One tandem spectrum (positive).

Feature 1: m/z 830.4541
71.0500 8 C4H7O+
83.0498 29 C5H7O+
109.0653 100 C7H9O+
116.0714 7 C5H10NO2+
127.0750 9 C7H11O2+
132.1010 6
174.1128 47 C8H16NO3+
215.1275 7 C11H19O4+
357.9194 6
681.6072 7
Assignment: Likely formula C41H67NO16 ([M+H]+, ion C41H68NO16+). Likely class: Carboxylic acids and derivatives. Retention 343 s.

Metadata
Mass spectrometer: Q Exactive HF
Preparation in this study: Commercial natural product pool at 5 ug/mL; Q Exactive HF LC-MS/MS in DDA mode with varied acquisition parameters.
Dose: 5 ug/mL
Method: DDA, isotope exclusion on
Material: commercial natural products pool
Data set: LC-MS/MS DDA Method Optimization Natural Products
MassIVE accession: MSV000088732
